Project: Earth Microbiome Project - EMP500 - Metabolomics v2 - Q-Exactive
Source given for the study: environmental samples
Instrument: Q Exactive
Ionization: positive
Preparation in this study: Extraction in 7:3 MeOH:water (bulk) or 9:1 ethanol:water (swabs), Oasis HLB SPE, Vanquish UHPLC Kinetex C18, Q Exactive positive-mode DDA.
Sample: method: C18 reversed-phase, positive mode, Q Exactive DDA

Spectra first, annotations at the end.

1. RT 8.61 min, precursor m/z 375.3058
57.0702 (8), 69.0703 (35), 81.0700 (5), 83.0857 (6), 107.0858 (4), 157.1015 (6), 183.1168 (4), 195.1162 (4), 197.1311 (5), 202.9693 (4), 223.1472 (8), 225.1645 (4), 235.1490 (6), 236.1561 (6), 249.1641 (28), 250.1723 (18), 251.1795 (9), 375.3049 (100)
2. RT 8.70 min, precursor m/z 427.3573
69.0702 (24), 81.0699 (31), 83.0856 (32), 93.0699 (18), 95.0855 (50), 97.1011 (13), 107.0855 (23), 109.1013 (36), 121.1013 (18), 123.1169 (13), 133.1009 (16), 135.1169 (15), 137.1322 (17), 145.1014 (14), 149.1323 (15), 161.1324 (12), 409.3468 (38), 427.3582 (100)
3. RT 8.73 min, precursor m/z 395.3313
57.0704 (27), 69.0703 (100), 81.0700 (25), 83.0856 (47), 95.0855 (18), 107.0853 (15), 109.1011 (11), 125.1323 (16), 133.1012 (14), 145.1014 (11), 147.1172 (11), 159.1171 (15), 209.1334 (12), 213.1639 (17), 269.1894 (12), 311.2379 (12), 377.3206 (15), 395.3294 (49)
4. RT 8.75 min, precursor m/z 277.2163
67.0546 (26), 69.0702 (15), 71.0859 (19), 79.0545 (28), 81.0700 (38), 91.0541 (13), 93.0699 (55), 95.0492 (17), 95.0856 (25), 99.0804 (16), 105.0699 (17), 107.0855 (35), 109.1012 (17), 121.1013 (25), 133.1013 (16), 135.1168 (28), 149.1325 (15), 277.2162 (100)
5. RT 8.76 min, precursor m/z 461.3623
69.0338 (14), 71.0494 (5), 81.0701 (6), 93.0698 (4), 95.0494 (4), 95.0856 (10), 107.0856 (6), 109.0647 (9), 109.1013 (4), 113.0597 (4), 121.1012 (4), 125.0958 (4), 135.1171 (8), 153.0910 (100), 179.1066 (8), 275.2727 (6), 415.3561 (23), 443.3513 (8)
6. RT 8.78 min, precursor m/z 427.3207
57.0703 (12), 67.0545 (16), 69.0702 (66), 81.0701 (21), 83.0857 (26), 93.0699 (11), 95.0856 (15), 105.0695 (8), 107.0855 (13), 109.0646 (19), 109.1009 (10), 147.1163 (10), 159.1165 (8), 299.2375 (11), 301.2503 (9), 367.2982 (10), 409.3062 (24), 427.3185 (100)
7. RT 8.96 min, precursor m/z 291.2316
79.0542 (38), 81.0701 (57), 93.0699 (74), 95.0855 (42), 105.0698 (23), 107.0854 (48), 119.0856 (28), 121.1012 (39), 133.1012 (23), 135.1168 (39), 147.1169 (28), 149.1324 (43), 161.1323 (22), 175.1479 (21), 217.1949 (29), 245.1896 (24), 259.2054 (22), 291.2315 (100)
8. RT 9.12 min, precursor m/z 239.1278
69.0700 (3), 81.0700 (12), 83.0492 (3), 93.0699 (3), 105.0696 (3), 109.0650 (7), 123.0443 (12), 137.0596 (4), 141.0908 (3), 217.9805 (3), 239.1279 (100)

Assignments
1 (375.3058): Ion formula C28H39+; adduct and structure open.
Peak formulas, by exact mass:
  57.0702 C4H9+
  69.0703 C5H9+
  81.0700 C6H9+
  83.0857 C6H11+
  107.0858 C8H11+
  157.1015 C12H13+
  183.1168 C14H15+
  195.1162 C15H15+
  225.1645 C17H21+
  235.1490 C18H19+
  236.1561 C18H20+•
  249.1641 C19H21+
  250.1723 C19H22+•
  251.1795 C19H23+
  375.3049 C28H39+ (precursor)
2 (427.3573): Ion formula C29H47O2+; adduct and structure open.
Peak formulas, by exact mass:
  69.0702 C5H9+
  81.0699 C6H9+
  83.0856 C6H11+
  93.0699 C7H9+
  95.0855 C7H11+
  97.1011 C7H13+
  107.0855 C8H11+
  109.1013 C8H13+
  123.1169 C9H15+
  137.1322 C10H17+
  149.1323 C11H17+
  161.1324 C12H17+
  409.3468 C29H45O+ loss of H2O
  427.3582 C29H47O2+ (precursor)
3 (395.3313): Ion formula C28H43O+; adduct and structure open. Class: Steroids and steroid derivatives. Estimated probability 1.00.
Chance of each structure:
  Cerevisterol, CC(C)C(C)C=CC(C)C1CCC2C3=CC(O)C4(O)CC(O)CCC4(C)C3CCC21C as [M+H-2H2O]+ (11%)
  CC(C)=C(C)C=CC(C)C1CCC2C3=CC=C4CC(O)CCC4(C)C3CCC21C as [M+H]+ (10%)
  CC(C)=C(C)C=CC(C)C1CCC2C3=CC=C4CCCC(O)C4(C)C3CCC21C as [M+H]+ (8%)
  none of these (71%)
Peak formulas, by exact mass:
  57.0704 C4H9+
  69.0703 C5H9+
  81.0700 C6H9+
  83.0856 C6H11+
  95.0855 C7H11+
  107.0853 C8H11+
  109.1011 C8H13+
  125.1323 C9H17+
  209.1334 C16H17+
  213.1639 C16H21+
  269.1894 C19H25O+
  311.2379 C22H31O+ loss of C6H12
  377.3206 C28H41+ loss of H2O
  395.3294 C28H43O+ (precursor)
4 (277.2163): Ion formula C18H29O2+; adduct and structure open.
Peak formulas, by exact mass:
  67.0546 C5H7+
  69.0702 C5H9+
  71.0859 C5H11+
  79.0545 C6H7+
  81.0700 C6H9+
  91.0541 C7H7+
  93.0699 C7H9+
  95.0492 C6H7O+
  95.0856 C7H11+
  99.0804 C6H11O+
  105.0699 C8H9+
  107.0855 C8H11+
  109.1012 C8H13+
  149.1325 C11H17+
  277.2162 C18H29O2+ (precursor)
5 (461.3623): Ion formula C29H49O4+; adduct and structure open. Estimated probability 0.99.
Peak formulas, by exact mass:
  69.0338 C4H5O+
  71.0494 C4H7O+
  81.0701 C6H9+
  93.0698 C7H9+
  95.0856 C7H11+
  107.0856 C8H11+
  109.0647 C7H9O+
  109.1013 C8H13+
  113.0597 C6H9O2+
  125.0958 C8H13O+
  153.0910 C9H13O2+
  179.1066 C11H15O2+
  275.2727 C20H35+
  415.3561 C28H47O2+ loss of CH2O2
  443.3513 C29H47O3+ loss of H2O
6 (427.3207): Ion formula C28H43O3+; adduct and structure open. Class: Steroids and steroid derivatives.
Peak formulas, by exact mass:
  57.0703 C4H9+
  67.0545 C5H7+
  69.0702 C5H9+
  81.0701 C6H9+
  83.0857 C6H11+
  93.0699 C7H9+
  95.0856 C7H11+
  105.0695 C8H9+
  107.0855 C8H11+
  109.0646 C7H9O+
  109.1009 C8H13+
  299.2375 C21H31O+
  427.3185 C28H43O3+ (precursor)
7 (291.2316): Ion formula C19H31O2+; adduct and structure open.
Peak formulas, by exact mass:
  79.0542 C6H7+
  81.0701 C6H9+
  93.0699 C7H9+
  95.0855 C7H11+
  105.0698 C8H9+
  107.0854 C8H11+
  119.0856 C9H11+
  149.1324 C11H17+
  161.1323 C12H17+
  175.1479 C13H19+
  217.1949 C16H25+ loss of C3H6O2
  245.1896 C17H25O+ loss of C2H6O
  259.2054 C18H27O+ loss of CH4O
  291.2315 C19H31O2+ (precursor)
8 (239.1278): Ion formula C13H19O4+; adduct and structure open.
Chance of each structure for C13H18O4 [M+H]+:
  CCC(C)C(=O)OC1C2CC3C(=O)OC1C3C2 (26%)
  Sporothriolide, C=C1C(=O)OC2C(CCCCCC)OC(=O)C12 (6%)
  CC(C)(C)C(=O)OC1C2CC3C(=O)OC1C3C2 (3%)
  none of these (65%)
Peak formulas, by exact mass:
  69.0700 C5H9+
  81.0700 C6H9+
  83.0492 C5H7O+
  93.0699 C7H9+
  105.0696 C8H9+
  109.0650 C7H9O+
  123.0443 C7H7O2+
  137.0596 C8H9O2+
  141.0908 C8H13O2+ loss of C5H6O2
  239.1279 C13H19O4+ (precursor)
